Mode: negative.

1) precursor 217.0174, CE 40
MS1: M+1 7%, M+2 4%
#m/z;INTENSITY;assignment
79.957;7;
96.960;100;HO4S-
107.050;19;C7H7O-
137.061;19;C8H9O2- loss of SO3
217.018;18;C8H9O5S- precursor
-> Ion C8H9O5S-, likely [M-H]- of C8H10O5S; structure open. Observed at 447 s.

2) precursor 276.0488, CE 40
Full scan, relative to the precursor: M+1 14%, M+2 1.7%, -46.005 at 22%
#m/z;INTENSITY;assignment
73.029;6;C3H5O2-
74.024;100;C2H4NO2-
99.009;11;C4H3O3-
106.042;8;
163.064;8;
208.061;7;C10H10NO4- loss of CHNaO2
230.043;31;C10H9NNaO4- loss of CH2O2
-> Ion formula C11H11NNaO6-; adduct and structure open. Another ion of the same compound would help confirm this. Observed at 426 s.

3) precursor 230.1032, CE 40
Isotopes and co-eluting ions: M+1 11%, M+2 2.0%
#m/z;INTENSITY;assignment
74.024;3;
79.957;14;
100.077;27;C5H10NO-
101.061;41;C5H9O2-
102.056;100;C4H8NO2-
107.050;8;C7H7O-
128.035;64;C5H6NO3-
142.124;19;C8H16NO- loss of C2O4
146.046;13;C5H8NO4- loss of C5H8O
150.056;26;C8H8NO2- loss of C2H8O3
186.113;24;C9H16NO3- loss of CO2
212.092;12;C10H14NO4- loss of H2O
230.103;41;C10H16NO5- precursor
-> Ion C10H16NO5-, likely [M-H]- of C10H17NO5; structure open. Class: Carboxylic acids and derivatives. Observed at 459 s.
Chance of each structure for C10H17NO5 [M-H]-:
CC(C)CC(=O)NC(CCC(=O)O)C(=O)O, p=25%
Glu-C5:0, CCCCC(=O)NC(CCC(=O)O)C(=O)O (in silico), p=9%
2-(2-methylbutanoylamino)pentanedioic acid, CCC(C)C(=O)NC(CCC(=O)O)C(=O)O, p=5%
other, p=61%

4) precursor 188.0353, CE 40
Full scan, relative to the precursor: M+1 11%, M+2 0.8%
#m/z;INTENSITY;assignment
144.046;100;C9H6NO- loss of CO2
-> Ion C10H6NO3-, likely [M-H]- of C10H7NO3; structure open. Observed at 462 s.
Chance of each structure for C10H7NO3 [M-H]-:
Kynurenic acid, O=C(O)c1cc(=O)c2ccccc2[nH]1, p=36%
4-oxo-1H-quinoline-3-carboxylic acid, O=C(O)c1cnc2ccccc2c1O, p=4%
other, p=60%

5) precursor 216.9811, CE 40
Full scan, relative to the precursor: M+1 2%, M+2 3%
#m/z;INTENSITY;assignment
79.957;11;
93.034;62;C6H5O-
96.960;3;
108.046;14;
131.037;4;
137.024;100;C7H5O3- loss of SO3
137.061;37;
144.045;5;
155.061;3;
157.086;4;
216.983;24;C7H5O6S- precursor
-> Ion C7H5O6S-, likely [M-H]- of C7H6O6S; structure open. Class: Organic sulfuric acids and derivatives. Observed at 459 s.

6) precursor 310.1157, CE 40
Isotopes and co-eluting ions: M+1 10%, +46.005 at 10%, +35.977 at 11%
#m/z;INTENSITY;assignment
91.949;6;
92.919;8;
133.016;61;
146.949;7;
146.961;41;
174.956;31;
178.073;100;C7H8N5O-
310.117;24;C12H16N5O5- precursor
-> Ion C12H16N5O5-, likely [M-H]- of C12H17N5O5; structure open. Class: Purine nucleosides. Observed at 424 s.
Chance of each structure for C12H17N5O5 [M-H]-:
CCNc1nc2c(ncn2C2OC(CO)C(O)C2O)c(=O)[nH]1, p=10%
N2,N2-Dimethylguanosine, CN(C)c1nc2c(ncn2C2OC(CO)C(O)C2O)c(=O)[nH]1, p=5%
other, p=85%

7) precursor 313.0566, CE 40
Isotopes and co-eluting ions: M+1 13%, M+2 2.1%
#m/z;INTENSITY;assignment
57.034;10;C3H5O-
59.013;59;C2H3O2-
71.013;51;C3H3O2-
72.993;52;C2HO3-
73.029;9;C3H5O2-
75.008;8;C2H3O3-
81.116;7;
85.029;80;C4H5O2-
87.009;15;C3H3O3-
88.988;48;C2HO4-
93.034;96;C6H5O-
95.014;16;C5H3O2-
99.009;16;C4H3O3-
103.004;12;C3H3O4-
110.970;75;
113.024;96;C5H5O3-
117.018;7;
137.025;100;C7H5O3-
193.035;30;C6H9O7-
-> Ion C13H13O9-, likely [M-H]- of C13H14O9; structure open. Class: Organooxygen compounds. Observed at 435 s.
Chance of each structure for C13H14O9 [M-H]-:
O=C(OC1OC(C(=O)O)C(O)C(O)C1O)c1ccc(O)cc1, p=10%
1-Salicylate glucuronide, O=C(O)c1ccccc1OC1OC(C(=O)O)C(O)C(O)C1O, p=5%
Salicylacyl glucuronide, O=C(OC1OC(C(=O)O)C(O)C(O)C1O)c1ccccc1O, p=3%
other, p=82%

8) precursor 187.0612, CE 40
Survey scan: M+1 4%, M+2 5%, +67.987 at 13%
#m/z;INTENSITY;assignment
87.008;100;C3H3O3-
88.988;77;C2HO4- loss of C6H10O
91.113;17;
115.077;20;C6H11O2- loss of C2O3
143.072;72;C7H11O3- loss of CO2
-> Ion C8H11O5-, likely [M-H]- of C8H12O5; structure open. Observed at 440 s.

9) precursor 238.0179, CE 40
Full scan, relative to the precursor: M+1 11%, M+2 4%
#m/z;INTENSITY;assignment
158.061;100;C10H8NO- loss of SO3
238.018;11;C10H8NO4S- precursor
-> Ion C10H8NO4S-, likely [M-H]- of C10H9NO4S; structure open. Observed at 460 s.

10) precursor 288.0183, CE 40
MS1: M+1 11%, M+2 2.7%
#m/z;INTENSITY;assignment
74.024;100;C2H4NO2-
123.046;7;C7H7O2-
133.029;4;C8H5O2-
164.072;13;C9H10NO2-
208.063;16;
288.019;24;C10H10NO7S- precursor
-> Ion C10H10NO7S-, likely [M-H]- of C10H11NO7S; structure open. Class: Carboxylic acids and derivatives. Observed at 413 s.
Chance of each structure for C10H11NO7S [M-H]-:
O=C(O)CNC(=O)Cc1ccc(OS(=O)(=O)O)cc1 (in silico), p=17%
other, p=83%

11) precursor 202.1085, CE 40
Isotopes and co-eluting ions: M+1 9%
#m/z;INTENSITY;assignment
74.024;100;C2H4NO2-
110.970;4;
112.077;5;C6H10NO- loss of C3H6O3
114.092;5;C6H12NO- loss of C3H4O3
140.072;21;C7H10NO2- loss of C2H6O2
158.083;35;C7H12NO3- loss of C2H4O
186.241;3;
202.109;10;C9H16NO4- precursor
-> Ion C9H16NO4-, likely [M-H]- of C9H17NO4; structure open. Class: Carboxylic acids and derivatives. Observed at 450 s.
Chance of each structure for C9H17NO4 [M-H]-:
Thr-C5:0, CCCCC(=O)NC(C(=O)O)C(C)O (in silico), p=9%
3-hydroxy-2-(3-methylbutanoylamino)butanoic acid, CC(C)CC(=O)NC(C(=O)O)C(C)O (in silico), p=6%
other, p=85%

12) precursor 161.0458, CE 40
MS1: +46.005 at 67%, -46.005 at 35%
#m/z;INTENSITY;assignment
59.013;44;C2H3O2-
71.014;48;C3H3O2- loss of C3H6O3
72.993;85;C2HO3- loss of C4H8O2
73.029;100;C3H5O2- loss of C3H4O3
75.008;58;C2H3O3- loss of C4H6O2
83.014;57;C4H3O2- loss of C2H6O3
92.087;46;
92.883;40;
111.874;43;
113.906;45;
-> Ion formula C6H9O5-; adduct and structure open. Observed at 457 s.

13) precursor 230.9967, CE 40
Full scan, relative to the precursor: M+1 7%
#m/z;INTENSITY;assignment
88.988;6;C2HO4-
107.050;17;C7H7O-
123.045;17;C7H7O2-
140.961;14;
151.040;100;C8H7O3- loss of SO3
156.956;14;
184.951;16;
230.997;5;C8H7O6S- precursor
-> Ion formula C8H7O6S-; adduct and structure open. Class: Organic sulfuric acids and derivatives. Observed at 413 s.

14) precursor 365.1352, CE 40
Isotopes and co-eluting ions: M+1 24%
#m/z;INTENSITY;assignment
51.070;8;
74.024;37;C2H4NO2-
101.024;10;C4H5O3-
116.051;66;C8H6N-
142.066;14;C10H8N-
160.817;9;
203.083;100;C11H11N2O2-
296.151;9;
320.829;9;
-> Ion C17H21N2O7-, likely [M-H]- of C17H22N2O7; structure open. Class: Carboxylic acids and derivatives. Observed at 448 s.
Chance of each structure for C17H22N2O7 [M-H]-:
1-beta-D-Glucopyranosyl-L-tryptophan, NC(Cc1cn(C2OC(CO)C(O)C(O)C2O)c2ccccc12)C(=O)O, p=7%
N-(1-Deoxy-1-fructosyl)tryptophan, O=C(O)C(Cc1c[nH]c2ccccc12)NCC1(O)OC(CO)C(O)C1O, p=5%
NC(Cc1c[nH]c2ccccc12)C(=O)OCC1OC(O)C(O)C(O)C1O, p=5%
NC(Cc1c[nH]c2ccccc12)C(=O)OCC1OC(O)(CO)C(O)C1O, p=3%
NC(Cc1c[nH]c2ccccc12)C(=O)OC1C(O)OC(CO)C(O)C1O, p=3%
other, p=77%

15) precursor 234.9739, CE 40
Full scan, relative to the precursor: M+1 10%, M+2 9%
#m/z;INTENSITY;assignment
79.957;14;
80.965;27;HO3S-
138.930;5;
139.994;100;C6H4O2S-•
155.017;60;C7H7O2S- loss of SO3
234.975;20;C7H7O5S2- precursor
-> Ion C7H7O5S2-, likely [M-H]- of C7H8O5S2; structure open. Class: Organic sulfuric acids and derivatives. Observed at 455 s.

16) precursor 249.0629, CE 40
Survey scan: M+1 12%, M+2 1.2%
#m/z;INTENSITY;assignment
92.025;12;C4H2N3-
108.020;8;C4H2N3O-
112.986;5;
126.031;8;C4H4N3O2-
134.023;4;
135.031;100;C5H3N4O-
149.047;7;C6H5N4O-
249.063;6;C10H9N4O4- precursor
-> Ion C10H9N4O4-, likely [M-H]- of C10H10N4O4; structure open. Observed at 414 s.

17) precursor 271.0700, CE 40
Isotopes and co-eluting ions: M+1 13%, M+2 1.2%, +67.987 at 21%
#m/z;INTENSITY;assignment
72.009;11;C2H2NO2-
74.024;43;C2H4NO2-
116.051;88;C8H6N-
129.138;6;
130.067;9;C9H8N-
142.066;26;C10H8N-
151.985;5;
157.077;5;C10H9N2-
159.093;12;C10H11N2-
203.082;100;C11H11N2O2- loss of CHNaO2
225.065;35;C11H10N2NaO2- loss of CH2O2
-> Ion formula C12H12N2NaO4-; adduct and structure open. Class: Indoles and derivatives. Another ion of the same compound would help confirm this. Observed at 461 s.

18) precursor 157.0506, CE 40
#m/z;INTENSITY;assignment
60.992;30;CHO3- loss of C6H8O
61.988;3;
84.990;25;
88.988;100;C2HO4- loss of C5H8
89.024;8;C3H5O3- loss of C4H4O
113.061;64;C6H9O2- loss of CO2
128.901;16;
129.056;17;C6H9O3- loss of CO
132.893;3;
157.051;36;C7H9O4- precursor
-> Ion C7H9O4-, likely [M-H]- of C7H10O4; structure open. Observed at 454 s.

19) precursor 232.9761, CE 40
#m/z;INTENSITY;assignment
65.039;28;C5H5-
67.018;15;C4H3O-
96.960;6;HO4S-
96.969;14;
103.920;19;
104.928;4;
106.944;13;
108.938;6;
109.030;49;C6H5O2-
123.046;40;
136.932;32;
153.019;100;C7H5O4- loss of SO3
153.056;38;
160.918;14;
164.928;13;
213.137;3;
229.248;4;
232.976;22;C7H5O7S- precursor
-> Ion C7H5O7S-, likely [M-H]- of C7H6O7S; structure open. Class: Organic sulfuric acids and derivatives. Observed at 429 s.
Chance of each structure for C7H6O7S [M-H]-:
3,5-Dihydroxybenzoic acid sulfate, O=C(O)c1cc(O)cc(OS(=O)(=O)O)c1, p=21%
other, p=79%

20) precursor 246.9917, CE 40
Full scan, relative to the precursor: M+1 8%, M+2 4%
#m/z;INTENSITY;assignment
79.957;11;
96.960;10;HO4S-
108.022;39;C6H4O2-•
123.046;18;C7H7O2-
138.003;8;
152.011;100;C7H4O4-•
166.033;4;
167.035;80;C8H7O4- loss of SO3
167.083;4;
246.992;11;C8H7O7S- precursor
-> Ion C8H7O7S-, likely [M-H]- of C8H8O7S; structure open. Class: Benzene and substituted derivatives. Observed at 455 s.
Chance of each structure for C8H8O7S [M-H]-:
vanillic acid sulfateacid lactone, COc1cc(C(=O)O)ccc1OS(=O)(=O)O, p=19%
4-methoxy-3-(sulfooxy)benzoic acid, COc1ccc(C(=O)O)cc1OS(=O)(=O)O, p=16%
other, p=65%

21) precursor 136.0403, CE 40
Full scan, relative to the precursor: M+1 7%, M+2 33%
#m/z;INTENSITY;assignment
59.905;4;
65.014;4;
67.030;15;
79.030;4;
80.965;5;
82.029;4;C4H4NO- loss of C3H2O
92.050;100;C6H6N- loss of CO2
109.041;40;
136.041;7;C7H6NO2- precursor
-> Ion C7H6NO2-, likely [M-H]- of C7H7NO2; structure open. Observed at 459 s.
Chance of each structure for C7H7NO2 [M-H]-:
2-Aminobenzoic acid, Nc1ccccc1C(=O)O, p=22%
phenylcarbamic acid, O=C(O)Nc1ccccc1, p=6%
4-aminobenzoic acid, Nc1ccc(C(=O)O)cc1, p=4%
3-Pyridylacetic acid, O=C(O)Cc1cccnc1, p=4%
other, p=64%

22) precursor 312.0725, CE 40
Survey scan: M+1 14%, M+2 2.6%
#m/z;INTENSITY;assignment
57.034;5;C3H5O-
59.013;22;C2H3O2-
71.013;14;C3H3O2-
75.008;5;C2H3O3-
85.029;30;C4H5O2-
87.008;6;C3H3O3-
92.050;100;
95.014;7;C5H3O2-
99.009;9;C4H3O3-
113.024;21;C5H5O3-
117.019;5;C4H5O4-
136.040;58;C7H6NO2-
175.024;3;C6H7O6-
-> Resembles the [M-H]- spectrum of Acetaminophen glucuronide (CC(=O)Nc1ccc(OC2OC(C(=O)O)C(O)C(O)C2O)cc1, m/z 326.0881); the precursor differs by -CH2. 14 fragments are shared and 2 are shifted. That gives C13H15NO8 ([M-H]-). The formula is firmer than the structure. Observed at 459 s.

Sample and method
Organism or sample type: Canis lupus familiaris
MS platform: Thermo Q Exactive Orbitrap
Material: serum
Sample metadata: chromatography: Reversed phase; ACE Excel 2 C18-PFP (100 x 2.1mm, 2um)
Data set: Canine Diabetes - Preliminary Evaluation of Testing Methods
